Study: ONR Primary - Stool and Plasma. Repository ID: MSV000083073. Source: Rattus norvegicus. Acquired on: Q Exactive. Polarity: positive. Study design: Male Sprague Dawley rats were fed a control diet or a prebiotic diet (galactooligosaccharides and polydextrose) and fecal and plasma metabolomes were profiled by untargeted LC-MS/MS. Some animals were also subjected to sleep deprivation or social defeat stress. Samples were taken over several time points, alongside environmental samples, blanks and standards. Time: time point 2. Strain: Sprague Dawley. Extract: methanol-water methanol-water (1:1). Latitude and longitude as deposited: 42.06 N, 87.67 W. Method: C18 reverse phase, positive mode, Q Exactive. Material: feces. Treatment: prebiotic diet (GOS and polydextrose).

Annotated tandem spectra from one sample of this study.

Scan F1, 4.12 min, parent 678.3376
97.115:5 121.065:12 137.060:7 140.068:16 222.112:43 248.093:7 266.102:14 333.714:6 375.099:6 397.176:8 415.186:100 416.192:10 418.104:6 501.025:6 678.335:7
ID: Not annotated.

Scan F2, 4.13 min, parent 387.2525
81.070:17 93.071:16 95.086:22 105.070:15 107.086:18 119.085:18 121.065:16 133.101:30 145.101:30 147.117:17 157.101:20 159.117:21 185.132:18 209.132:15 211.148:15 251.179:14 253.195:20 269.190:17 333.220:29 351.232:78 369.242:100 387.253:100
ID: C24H35O4+; most likely C24H34O4 as [M+H]+. No structure assigned. Class: Steroids and steroid derivatives.
Assigned peaks: m/z 81.070 C6H9+; m/z 93.071 C7H9+; m/z 95.086 C7H11+; m/z 105.070 C8H9+; m/z 107.086 C8H11+; m/z 119.085 C9H11+; m/z 121.065 C8H9O+; m/z 133.101 C10H13+; m/z 145.101 C11H13+; m/z 147.117 C11H15+; m/z 157.101 C12H13+; m/z 159.117 C12H15+; m/z 209.132 C16H17+; m/z 211.148 C16H19+; m/z 253.195 C19H25+; m/z 269.190 C19H25O+; m/z 351.232 C24H31O2+; m/z 369.242 C24H33O3+; m/z 387.253 C24H35O4+ (precursor)
Possible structures for C24H34O4 [M+H]+ (probability): 6% CC(C=CC(=O)O)C1CCC2C3CC(=O)C4CC(=O)CCC4(C)C3CCC12C (in silico); 6% CC(C=CC(=O)O)C1CCC2C3C(=O)C=C4CC(O)CCC4(C)C3CCC12C (in silico); 88% something else

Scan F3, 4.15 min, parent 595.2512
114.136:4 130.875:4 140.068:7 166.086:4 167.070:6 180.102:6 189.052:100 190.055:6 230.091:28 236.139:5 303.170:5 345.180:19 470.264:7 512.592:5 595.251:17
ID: No confident match or formula.

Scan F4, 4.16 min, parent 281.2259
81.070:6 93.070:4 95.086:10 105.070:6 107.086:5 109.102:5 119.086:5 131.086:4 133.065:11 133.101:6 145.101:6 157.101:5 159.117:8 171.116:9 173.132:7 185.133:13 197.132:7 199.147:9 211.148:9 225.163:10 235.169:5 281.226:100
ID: Ion formula C21H29+; adduct and structure open.
Assigned peaks: m/z 81.070 C6H9+; m/z 93.070 C7H9+; m/z 95.086 C7H11+; m/z 105.070 C8H9+; m/z 107.086 C8H11+; m/z 109.102 C8H13+; m/z 119.086 C9H11+; m/z 131.086 C10H11+; m/z 133.101 C10H13+; m/z 145.101 C11H13+; m/z 157.101 C12H13+; m/z 159.117 C12H15+; m/z 171.116 C13H15+; m/z 173.132 C13H17+; m/z 185.133 C14H17+; m/z 197.132 C15H17+; m/z 199.147 C15H19+; m/z 211.148 C16H19+; m/z 281.226 C21H29+ (precursor)

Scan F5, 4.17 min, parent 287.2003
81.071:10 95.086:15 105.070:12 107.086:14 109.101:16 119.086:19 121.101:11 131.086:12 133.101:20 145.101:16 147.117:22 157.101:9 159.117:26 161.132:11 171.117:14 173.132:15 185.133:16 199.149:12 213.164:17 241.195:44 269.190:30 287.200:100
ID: Ion formula C19H27O2+; adduct and structure open.
Assigned peaks: m/z 81.071 C6H9+; m/z 95.086 C7H11+; m/z 105.070 C8H9+; m/z 107.086 C8H11+; m/z 109.101 C8H13+; m/z 119.086 C9H11+; m/z 121.101 C9H13+; m/z 131.086 C10H11+; m/z 133.101 C10H13+; m/z 145.101 C11H13+; m/z 147.117 C11H15+; m/z 157.101 C12H13+; m/z 159.117 C12H15+; m/z 161.132 C12H17+; m/z 171.117 C13H15+; m/z 173.132 C13H17+; m/z 185.133 C14H17+; m/z 199.149 C15H19+; m/z 213.164 C16H21+; m/z 241.195 C18H25+; m/z 269.190 C19H25O+; m/z 287.200 C19H27O2+ (precursor)
